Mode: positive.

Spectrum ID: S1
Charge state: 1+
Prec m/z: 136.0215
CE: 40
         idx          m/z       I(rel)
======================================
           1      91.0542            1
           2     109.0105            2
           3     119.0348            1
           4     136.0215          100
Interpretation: Ion formula C7H6NS+; adduct and structure open. RT = 7.3 min.
Annotated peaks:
136.0215 C7H6NS+ precursor
109.0105 C6H5S+ (HCN lost)

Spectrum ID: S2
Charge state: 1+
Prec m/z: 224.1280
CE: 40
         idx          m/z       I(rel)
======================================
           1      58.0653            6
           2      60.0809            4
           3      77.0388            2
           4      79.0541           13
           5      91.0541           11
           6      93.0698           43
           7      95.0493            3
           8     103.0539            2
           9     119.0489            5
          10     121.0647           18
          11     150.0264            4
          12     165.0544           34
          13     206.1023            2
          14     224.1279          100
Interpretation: Ion formula C12H18NO3+; adduct and structure open. RT = 7.5 min.
Ranked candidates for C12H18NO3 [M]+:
tyrosine betaine, C[N+](C)(C)C(Cc1ccc(O)cc1)C(=O)O 0.10
C[N+](C)(C)CC(OC(=O)O)c1ccccc1 (in silico) 0.05
none of these 0.85
Annotated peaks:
224.1279 C12H18NO3+ precursor
165.0544 C9H9O3+ (C3H9N lost)
121.0647 C8H9O+
119.0489 C8H7O+
103.0539 C8H7+
95.0493 C6H7O+
93.0698 C7H9+
91.0541 C7H7+
79.0541 C6H7+
60.0809 C3H10N+
58.0653 C3H8N+

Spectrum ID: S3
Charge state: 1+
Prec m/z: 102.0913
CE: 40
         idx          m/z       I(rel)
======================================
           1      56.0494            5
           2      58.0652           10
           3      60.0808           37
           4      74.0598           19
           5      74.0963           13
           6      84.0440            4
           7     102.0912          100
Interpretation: Ion formula C5H12NO+; adduct and structure open. Class: Carboxylic acids and derivatives. May be an in-source fragment. RT = 7.5 min.
Annotated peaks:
102.0912 C5H12NO+ precursor
74.0963 C4H12N+ (CO lost)
74.0598 C3H8NO+ (C2H4 lost)
60.0808 C3H10N+ (C2H2O lost)
58.0652 C3H8N+ (C2H4O lost)
56.0494 C3H6N+ (C2H6O lost)

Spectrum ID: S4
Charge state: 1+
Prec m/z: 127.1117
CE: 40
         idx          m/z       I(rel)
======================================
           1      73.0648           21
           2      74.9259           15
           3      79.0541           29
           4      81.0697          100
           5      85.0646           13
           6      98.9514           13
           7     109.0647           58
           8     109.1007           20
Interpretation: Ion formula C8H15O+; adduct and structure open. May be an in-source fragment. RT = 7.4 min.
Annotated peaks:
109.1007 C8H13+ (H2O lost)
85.0646 C5H9O+ (C3H6 lost)
81.0697 C6H9+ (C2H6O lost)
79.0541 C6H7+ (C2H8O lost)
73.0648 C4H9O+ (C4H6 lost)

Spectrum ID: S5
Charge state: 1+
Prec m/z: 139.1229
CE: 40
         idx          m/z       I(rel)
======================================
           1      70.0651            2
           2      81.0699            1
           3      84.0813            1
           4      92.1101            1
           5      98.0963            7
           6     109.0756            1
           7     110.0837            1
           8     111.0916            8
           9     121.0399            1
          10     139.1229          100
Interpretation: Ion formula C8H15N2+; adduct and structure open. RT = 7.4 min.
Annotated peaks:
139.1229 C8H15N2+ precursor
111.0916 C6H11N2+ (C2H4 lost)
109.0756 C6H9N2+ (C2H6 lost)
98.0963 C6H12N+ (C2H3N lost)
84.0813 C5H10N+ (C3H5N lost)
81.0699 C6H9+ (C2H6N2 lost)
70.0651 C4H8N+ (C4H7N lost)

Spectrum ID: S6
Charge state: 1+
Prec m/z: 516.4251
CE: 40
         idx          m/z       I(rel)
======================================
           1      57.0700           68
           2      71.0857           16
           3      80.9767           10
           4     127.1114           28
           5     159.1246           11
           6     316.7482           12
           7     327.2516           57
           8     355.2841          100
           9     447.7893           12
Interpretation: Ion formula C29H58NO6+; adduct and structure open. Class: Glycerolipids. RT = 7.3 min.
Annotated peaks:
355.2841 C21H39O4+
327.2516 C19H35O4+
127.1114 C8H15O+
71.0857 C5H11+
57.0700 C4H9+

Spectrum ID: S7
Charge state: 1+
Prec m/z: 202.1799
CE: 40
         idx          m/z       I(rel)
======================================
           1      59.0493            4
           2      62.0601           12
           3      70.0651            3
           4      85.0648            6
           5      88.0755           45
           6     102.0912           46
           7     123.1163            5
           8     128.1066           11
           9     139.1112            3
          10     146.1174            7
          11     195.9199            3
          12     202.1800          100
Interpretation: Tentative: 4-Hydroxy-1-(2-hydroxyethyl)-2,2,6,6-tetramethylpiperidine (C11H23NO2, [M+H]+), CC1(C)CC(O)CC(C)(C)N1CCO, or a close isomer. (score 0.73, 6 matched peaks). RT = 7.3 min.
Annotated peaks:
202.1800 C11H24NO2+ precursor
146.1174 C7H16NO2+ (C4H8 lost)
128.1066 C7H14NO+ (C4H10O lost)
123.1163 C9H15+ (C2H9NO2 lost)
102.0912 C5H12NO+
88.0755 C4H10NO+
85.0648 C5H9O+
62.0601 C2H8NO+
59.0493 C3H7O+

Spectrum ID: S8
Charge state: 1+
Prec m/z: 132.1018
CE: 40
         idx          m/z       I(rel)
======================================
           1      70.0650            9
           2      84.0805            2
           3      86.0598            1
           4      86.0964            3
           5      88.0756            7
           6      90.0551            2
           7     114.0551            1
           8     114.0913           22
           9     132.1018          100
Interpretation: Formula C6H13NO2, ion [M+H]+. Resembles 4-(2-Hydroxyethyl)morpholine (OCCN1CCOCC1) but not peak for peak; possibly an isomer. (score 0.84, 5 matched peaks). RT = 7.4 min.
Annotated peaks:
132.1018 C6H14NO2+ precursor
114.0913 C6H12NO+ (H2O lost)
88.0756 C4H10NO+ (C2H4O lost)
86.0964 C5H12N+ (CH2O2 lost)
84.0805 C5H10N+ (CH4O2 lost)
70.0650 C4H8N+ (C2H6O2 lost)

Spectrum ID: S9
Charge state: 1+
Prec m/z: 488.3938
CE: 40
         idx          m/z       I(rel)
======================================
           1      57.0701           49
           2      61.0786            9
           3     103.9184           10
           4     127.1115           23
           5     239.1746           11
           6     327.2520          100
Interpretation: Ion formula probably C27H54NO6+. RT = 7.4 min.
Annotated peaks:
327.2520 C19H35O4+
127.1115 C8H15O+
57.0701 C4H9+

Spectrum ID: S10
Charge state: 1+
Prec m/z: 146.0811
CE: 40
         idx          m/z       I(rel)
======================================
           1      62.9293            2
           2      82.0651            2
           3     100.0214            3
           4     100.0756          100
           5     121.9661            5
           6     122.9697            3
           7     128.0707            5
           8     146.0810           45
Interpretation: Ion C6H12NO3+, likely [M+H]+ of C6H11NO3; structure open. RT = 7.4 min.
Ranked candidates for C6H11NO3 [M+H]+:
CN1CC(O)CC1C(=O)O 0.30
O=C(O)C1CCC(O)CN1 0.09
none of these 0.61
Annotated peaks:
146.0810 C6H12NO3+ precursor
128.0707 C6H10NO2+ (H2O lost)
100.0756 C5H10NO+ (CH2O2 lost)

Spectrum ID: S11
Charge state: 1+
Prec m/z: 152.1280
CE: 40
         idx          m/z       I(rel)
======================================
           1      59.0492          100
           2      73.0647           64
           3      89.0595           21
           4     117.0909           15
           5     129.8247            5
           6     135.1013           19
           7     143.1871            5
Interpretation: Ion C6H18NO3+, likely [M+NH4]+ of C6H14O3; structure open. RT = 7.3 min.
Annotated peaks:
135.1013 C6H15O3+ (NH3 lost)
117.0909 C6H13O2+ (H2O + NH3 lost)
89.0595 C4H9O2+ (C2H9NO lost)
73.0647 C4H9O+ (C2H9NO2 lost)
59.0492 C3H7O+ (C3H11NO2 lost)

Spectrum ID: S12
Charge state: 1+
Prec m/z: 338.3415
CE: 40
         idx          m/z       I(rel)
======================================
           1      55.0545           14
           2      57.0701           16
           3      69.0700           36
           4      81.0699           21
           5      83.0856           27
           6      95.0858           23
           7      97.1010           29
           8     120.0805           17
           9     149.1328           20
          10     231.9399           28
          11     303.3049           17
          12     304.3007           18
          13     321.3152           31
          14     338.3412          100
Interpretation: Ion formula C22H44NO+; adduct and structure open. RT = 7.4 min.
Annotated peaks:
338.3412 C22H44NO+ precursor
321.3152 C22H41O+ (NH3 lost)
304.3007 C21H38N+ (CH6O lost)
303.3049 C22H39+ (H2O + NH3 lost)
149.1328 C11H17+
97.1010 C7H13+
95.0858 C7H11+
83.0856 C6H11+
81.0699 C6H9+
69.0700 C5H9+
57.0701 C4H9+
55.0545 C4H7+

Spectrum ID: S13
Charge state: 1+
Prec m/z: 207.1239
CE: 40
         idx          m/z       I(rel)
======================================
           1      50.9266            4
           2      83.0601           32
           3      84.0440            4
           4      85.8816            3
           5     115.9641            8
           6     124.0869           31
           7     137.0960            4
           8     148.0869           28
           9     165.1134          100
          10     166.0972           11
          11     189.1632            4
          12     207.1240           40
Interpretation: Ion formula C10H15N4O+; adduct and structure open. RT = 7.4 min.
Annotated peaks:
207.1240 C10H15N4O+ precursor
166.0972 C8H12N3O+ (C2H3N lost)
165.1134 C8H13N4+ (C2H2O lost)
148.0869 C8H10N3+ (C2H5NO lost)
124.0869 C6H10N3+ (C4H5NO lost)
83.0601 C4H7N2+

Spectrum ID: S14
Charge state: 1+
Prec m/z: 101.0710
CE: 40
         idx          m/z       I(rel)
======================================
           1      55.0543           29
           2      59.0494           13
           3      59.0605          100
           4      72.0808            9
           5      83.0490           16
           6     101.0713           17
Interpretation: Ion C4H9N2O+, likely [M+H]+ of C4H8N2O; structure open. RT = 7.4 min.
Annotated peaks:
101.0713 C4H9N2O+ precursor
59.0605 C2H7N2+ (C2H2O lost)
59.0494 C3H7O+ (CH2N2 lost)

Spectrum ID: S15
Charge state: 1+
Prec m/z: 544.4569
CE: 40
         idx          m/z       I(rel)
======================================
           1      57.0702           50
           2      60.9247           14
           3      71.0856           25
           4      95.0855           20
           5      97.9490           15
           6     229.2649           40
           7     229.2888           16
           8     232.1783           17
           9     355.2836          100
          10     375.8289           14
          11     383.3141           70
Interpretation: Ion C31H62NO6+, likely [M+NH4]+ of C31H58O6; structure open. RT = 7.5 min.
Annotated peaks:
383.3141 C23H43O4+
355.2836 C21H39O4+
95.0855 C7H11+
71.0856 C5H11+
57.0702 C4H9+

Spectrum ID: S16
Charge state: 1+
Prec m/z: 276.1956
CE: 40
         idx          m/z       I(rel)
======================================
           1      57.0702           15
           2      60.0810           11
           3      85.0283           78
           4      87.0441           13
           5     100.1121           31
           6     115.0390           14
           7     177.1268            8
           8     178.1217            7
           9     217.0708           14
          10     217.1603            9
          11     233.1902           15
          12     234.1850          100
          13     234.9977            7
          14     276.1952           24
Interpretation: Ion formula probably C17H26NO2+. RT = 7.5 min.
Annotated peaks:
276.1952 C17H26NO2+ precursor
234.1850 C15H24NO+ (C2H2O lost)
233.1902 C16H25O+ (HNCO lost)
178.1217 C11H16NO+ (C6H10O lost)
177.1268 C12H17O+ (C5H9NO lost)
100.1121 C6H14N+
87.0441 C4H7O2+
85.0283 C4H5O2+
60.0810 C3H10N+
57.0702 C4H9+

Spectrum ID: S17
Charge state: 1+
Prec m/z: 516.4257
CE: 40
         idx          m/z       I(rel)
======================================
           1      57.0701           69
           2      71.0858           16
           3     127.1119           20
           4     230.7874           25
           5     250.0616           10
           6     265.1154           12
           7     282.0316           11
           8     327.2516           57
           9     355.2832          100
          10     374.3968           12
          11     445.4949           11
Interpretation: Ion formula C29H58NO6+; adduct and structure open. Class: Glycerolipids. RT = 7.5 min.
Annotated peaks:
355.2832 C21H39O4+
327.2516 C19H35O4+
127.1119 C8H15O+
71.0858 C5H11+
57.0701 C4H9+

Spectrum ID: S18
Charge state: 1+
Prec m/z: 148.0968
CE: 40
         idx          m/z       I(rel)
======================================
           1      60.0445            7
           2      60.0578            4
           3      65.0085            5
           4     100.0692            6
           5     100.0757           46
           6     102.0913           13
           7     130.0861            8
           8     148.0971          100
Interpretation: Ion formula C6H14NO3+; adduct and structure open. RT = 7.4 min.
Annotated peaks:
148.0971 C6H14NO3+ precursor
130.0861 C6H12NO2+ (H2O lost)
102.0913 C5H12NO+ (CH2O2 lost)
100.0757 C5H10NO+ (CH4O2 lost)
60.0445 C2H6NO+ (C4H8O2 lost)

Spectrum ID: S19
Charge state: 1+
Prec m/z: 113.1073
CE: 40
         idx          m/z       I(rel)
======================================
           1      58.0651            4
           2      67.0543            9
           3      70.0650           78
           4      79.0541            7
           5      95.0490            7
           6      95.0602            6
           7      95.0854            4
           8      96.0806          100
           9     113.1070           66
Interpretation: Ion formula C6H13N2+; adduct and structure open. RT = 7.3 min.
Annotated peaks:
113.1070 C6H13N2+ precursor
96.0806 C6H10N+ (NH3 lost)
70.0650 C4H8N+ (C2H5N lost)
67.0543 C5H7+ (CH6N2 lost)
58.0651 C3H8N+ (C3H5N lost)

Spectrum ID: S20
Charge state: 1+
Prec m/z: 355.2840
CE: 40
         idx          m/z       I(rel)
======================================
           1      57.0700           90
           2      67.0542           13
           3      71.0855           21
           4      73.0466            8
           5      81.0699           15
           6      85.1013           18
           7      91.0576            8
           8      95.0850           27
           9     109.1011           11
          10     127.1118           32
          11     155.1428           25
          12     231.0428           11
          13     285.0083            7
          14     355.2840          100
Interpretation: Ion formula C21H39O4+; adduct and structure open. RT = 7.3 min.
Annotated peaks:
355.2840 C21H39O4+ precursor
155.1428 C10H19O+
127.1118 C8H15O+
109.1011 C8H13+
95.0850 C7H11+
85.1013 C6H13+
81.0699 C6H9+
71.0855 C5H11+
67.0542 C5H7+
57.0700 C4H9+

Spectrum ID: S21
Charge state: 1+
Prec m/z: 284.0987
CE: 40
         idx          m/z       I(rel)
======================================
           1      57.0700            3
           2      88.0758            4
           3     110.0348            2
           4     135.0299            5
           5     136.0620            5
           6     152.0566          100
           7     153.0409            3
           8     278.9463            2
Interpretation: Ion C10H14N5O5+, likely [M+H]+ of C10H13N5O5; structure open. Class: Purine nucleosides. RT = 7.5 min.
Ranked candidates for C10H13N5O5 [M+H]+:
Guanosine, Nc1nc2c(ncn2C2OC(CO)C(O)C2O)c(=O)[nH]1 0.43
none of these 0.57
Annotated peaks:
152.0566 C5H6N5O+
136.0620 C5H6N5+
135.0299 C5H3N4O+

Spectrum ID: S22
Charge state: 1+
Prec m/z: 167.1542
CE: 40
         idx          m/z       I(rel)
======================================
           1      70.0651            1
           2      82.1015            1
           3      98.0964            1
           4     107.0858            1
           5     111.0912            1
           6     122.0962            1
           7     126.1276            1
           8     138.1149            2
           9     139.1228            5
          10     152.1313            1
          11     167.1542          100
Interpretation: Ion formula C10H19N2+; adduct and structure open. RT = 7.4 min.
Annotated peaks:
167.1542 C10H19N2+ precursor
139.1228 C8H15N2+ (C2H4 lost)
126.1276 C8H16N+ (C2H3N lost)
122.0962 C8H12N+ (C2H7N lost)
111.0912 C6H11N2+ (C4H8 lost)
107.0858 C8H11+ (C2H8N2 lost)
98.0964 C6H12N+ (C4H7N lost)
70.0651 C4H8N+ (C6H11N lost)

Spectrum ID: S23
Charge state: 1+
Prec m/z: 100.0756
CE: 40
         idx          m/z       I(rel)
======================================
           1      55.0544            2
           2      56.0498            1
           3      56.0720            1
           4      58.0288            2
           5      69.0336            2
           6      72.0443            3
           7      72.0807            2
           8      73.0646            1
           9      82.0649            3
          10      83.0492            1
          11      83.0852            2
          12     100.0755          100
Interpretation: Ion formula C5H10NO+; adduct and structure open. RT = 7.5 min.
Annotated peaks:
100.0755 C5H10NO+ precursor
83.0492 C5H7O+ (NH3 lost)
82.0649 C5H8N+ (H2O lost)
73.0646 C4H9O+ (HCN lost)
72.0807 C4H10N+ (CO lost)
72.0443 C3H6NO+ (C2H4 lost)
69.0336 C4H5O+ (CH5N lost)
58.0288 C2H4NO+ (C3H6 lost)
56.0498 C3H6N+ (C2H4O lost)
55.0544 C4H7+ (CH3NO lost)

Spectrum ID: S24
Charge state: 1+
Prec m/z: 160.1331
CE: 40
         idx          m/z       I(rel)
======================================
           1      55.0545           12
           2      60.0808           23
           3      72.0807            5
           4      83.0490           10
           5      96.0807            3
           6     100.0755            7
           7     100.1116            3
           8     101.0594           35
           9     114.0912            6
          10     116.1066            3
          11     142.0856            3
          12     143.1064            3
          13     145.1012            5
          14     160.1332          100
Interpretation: Ion formula C8H18NO2+; adduct and structure open. RT = 7.5 min.
Annotated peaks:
160.1332 C8H18NO2+ precursor
143.1064 C8H15O2+ (NH3 lost)
116.1066 C6H14NO+ (C2H4O lost)
114.0912 C6H12NO+ (C2H6O lost)
101.0594 C5H9O2+ (C3H9N lost)
100.1116 C6H14N+ (C2H4O2 lost)
100.0755 C5H10NO+ (C3H8O lost)
96.0807 C6H10N+ (C2H8O2 lost)
83.0490 C5H7O+ (C3H11NO lost)
72.0807 C4H10N+ (C4H8O2 lost)
60.0808 C3H10N+
55.0545 C4H7+

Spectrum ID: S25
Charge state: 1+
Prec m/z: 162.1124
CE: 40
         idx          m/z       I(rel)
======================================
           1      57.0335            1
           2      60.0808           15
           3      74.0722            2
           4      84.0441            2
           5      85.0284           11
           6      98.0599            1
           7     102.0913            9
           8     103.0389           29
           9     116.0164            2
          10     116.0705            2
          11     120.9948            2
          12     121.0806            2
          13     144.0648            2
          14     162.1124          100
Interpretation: Ion formula C7H16NO3+; adduct and structure open. RT = 7.3 min.
Annotated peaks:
162.1124 C7H16NO3+ precursor
116.0705 C5H10NO2+ (C2H6O lost)
103.0389 C4H7O3+ (C3H9N lost)
102.0913 C5H12NO+ (C2H4O2 lost)
98.0599 C5H8NO+ (C2H8O2 lost)
85.0284 C4H5O2+ (C3H11NO lost)
84.0441 C4H6NO+ (C3H10O2 lost)
60.0808 C3H10N+
57.0335 C3H5O+

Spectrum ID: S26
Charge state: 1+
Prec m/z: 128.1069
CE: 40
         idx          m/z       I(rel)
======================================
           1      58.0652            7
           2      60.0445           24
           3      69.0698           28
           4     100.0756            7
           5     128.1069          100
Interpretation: Ion formula C7H14NO+; adduct and structure open. May be an in-source fragment. RT = 7.4 min.
Annotated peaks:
128.1069 C7H14NO+ precursor
100.0756 C5H10NO+ (C2H4 lost)
69.0698 C5H9+ (C2H5NO lost)
60.0445 C2H6NO+ (C5H8 lost)
58.0652 C3H8N+ (C4H6O lost)

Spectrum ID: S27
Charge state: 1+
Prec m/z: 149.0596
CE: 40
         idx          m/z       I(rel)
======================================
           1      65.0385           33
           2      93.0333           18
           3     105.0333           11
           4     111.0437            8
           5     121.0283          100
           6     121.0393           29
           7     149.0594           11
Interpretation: Ion formula C9H9O2+; adduct and structure open. RT = 7.5 min.
Ranked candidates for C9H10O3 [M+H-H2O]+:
Ethyl salicylate, CCOC(=O)c1ccccc1O 0.20
2-Ethoxybenzoic acid, CCOc1ccccc1C(=O)O 0.03
none of these 0.77
Annotated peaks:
149.0594 C9H9O2+ precursor
121.0283 C7H5O2+ (C2H4 lost)
111.0437 C6H7O2+ (C3H2 lost)
105.0333 C7H5O+ (C2H4O lost)
93.0333 C6H5O+ (C3H4O lost)
65.0385 C5H5+ (C4H4O2 lost)

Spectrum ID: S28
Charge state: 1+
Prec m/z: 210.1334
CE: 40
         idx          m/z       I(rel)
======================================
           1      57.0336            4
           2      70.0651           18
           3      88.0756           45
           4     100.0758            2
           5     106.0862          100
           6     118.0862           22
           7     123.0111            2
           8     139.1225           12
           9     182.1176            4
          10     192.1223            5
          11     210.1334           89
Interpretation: Ion formula C8H20NO5+; adduct and structure open. RT = 7.4 min.
Annotated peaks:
210.1334 C8H20NO5+ precursor
192.1223 C8H18NO4+ (H2O lost)
118.0862 C5H12NO2+ (C3H8O3 lost)
106.0862 C4H12NO2+
88.0756 C4H10NO+
70.0651 C4H8N+

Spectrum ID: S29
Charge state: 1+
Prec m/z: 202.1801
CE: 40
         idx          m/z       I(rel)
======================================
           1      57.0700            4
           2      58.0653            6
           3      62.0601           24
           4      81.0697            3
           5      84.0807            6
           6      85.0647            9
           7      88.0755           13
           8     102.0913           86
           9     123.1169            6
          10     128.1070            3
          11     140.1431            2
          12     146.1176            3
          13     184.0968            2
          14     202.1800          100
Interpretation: 4-Hydroxy-1-(2-hydroxyethyl)-2,2,6,6-tetramethylpiperidine, C11H23NO2, [M+H]+, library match (level 2). SMILES C1C(O)CC(C)(C)N(CCO)C1(C)C. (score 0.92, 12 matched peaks). RT = 7.5 min.
Annotated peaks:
202.1800 C11H24NO2+ precursor
146.1176 C7H16NO2+ (C4H8 lost)
128.1070 C7H14NO+ (C4H10O lost)
123.1169 C9H15+ (C2H9NO2 lost)
102.0913 C5H12NO+
88.0755 C4H10NO+
85.0647 C5H9O+
84.0807 C5H10N+ tetrahydropyridinium (piperidine type)
81.0697 C6H9+
62.0601 C2H8NO+
58.0653 C3H8N+
57.0700 C4H9+

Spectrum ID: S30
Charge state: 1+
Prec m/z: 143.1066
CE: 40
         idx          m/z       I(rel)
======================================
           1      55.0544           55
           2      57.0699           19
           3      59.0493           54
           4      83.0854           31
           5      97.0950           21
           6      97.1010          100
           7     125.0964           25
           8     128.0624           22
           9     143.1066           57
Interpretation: Ion C8H15O2+, likely [M+H]+ of C8H14O2; structure open. RT = 7.3 min.
Annotated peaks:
143.1066 C8H15O2+ precursor
125.0964 C8H13O+ (H2O lost)
97.1010 C7H13+ (CH2O2 lost)
83.0854 C6H11+ (C2H4O2 lost)
59.0493 C3H7O+ (C5H8O lost)
57.0699 C4H9+ (C4H6O2 lost)
55.0544 C4H7+ (C4H8O2 lost)

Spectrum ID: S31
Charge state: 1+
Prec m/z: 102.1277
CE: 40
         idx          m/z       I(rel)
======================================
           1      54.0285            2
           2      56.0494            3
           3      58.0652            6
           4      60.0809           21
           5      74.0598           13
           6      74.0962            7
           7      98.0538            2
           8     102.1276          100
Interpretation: Ion formula C6H16N+; adduct and structure open. Class: Organonitrogen compounds. May be an in-source fragment. RT = 7.4 min.
Annotated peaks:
102.1276 C6H16N+ precursor
74.0962 C4H12N+ (C2H4 lost)
60.0809 C3H10N+ (C3H6 lost)
58.0652 C3H8N+ (C3H8 lost)

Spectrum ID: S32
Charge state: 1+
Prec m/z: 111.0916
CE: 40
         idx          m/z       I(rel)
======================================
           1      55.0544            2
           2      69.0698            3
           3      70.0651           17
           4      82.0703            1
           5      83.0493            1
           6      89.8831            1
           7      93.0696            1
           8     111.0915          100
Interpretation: Ion formula C6H11N2+; adduct and structure open. RT = 7.4 min.
Annotated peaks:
111.0915 C6H11N2+ precursor
70.0651 C4H8N+ (C2H3N lost)
69.0698 C5H9+ (CH2N2 lost)
55.0544 C4H7+ (C2H4N2 lost)

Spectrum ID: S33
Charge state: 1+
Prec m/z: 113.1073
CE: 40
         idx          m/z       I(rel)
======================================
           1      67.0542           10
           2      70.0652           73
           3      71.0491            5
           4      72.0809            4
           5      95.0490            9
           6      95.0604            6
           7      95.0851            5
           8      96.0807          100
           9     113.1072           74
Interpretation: Ion formula C6H13N2+; adduct and structure open. RT = 7.5 min.
Annotated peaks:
113.1072 C6H13N2+ precursor
96.0807 C6H10N+ (NH3 lost)
70.0652 C4H8N+ (C2H5N lost)
67.0542 C5H7+ (CH6N2 lost)

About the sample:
MS platform: Thermo Q Exactive HF-X Orbitrap
Study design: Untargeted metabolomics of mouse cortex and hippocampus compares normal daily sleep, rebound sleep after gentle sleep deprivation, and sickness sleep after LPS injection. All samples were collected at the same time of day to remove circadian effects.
Method: data-dependent MS/MS, positive mode
Run type: pooled QC
Sample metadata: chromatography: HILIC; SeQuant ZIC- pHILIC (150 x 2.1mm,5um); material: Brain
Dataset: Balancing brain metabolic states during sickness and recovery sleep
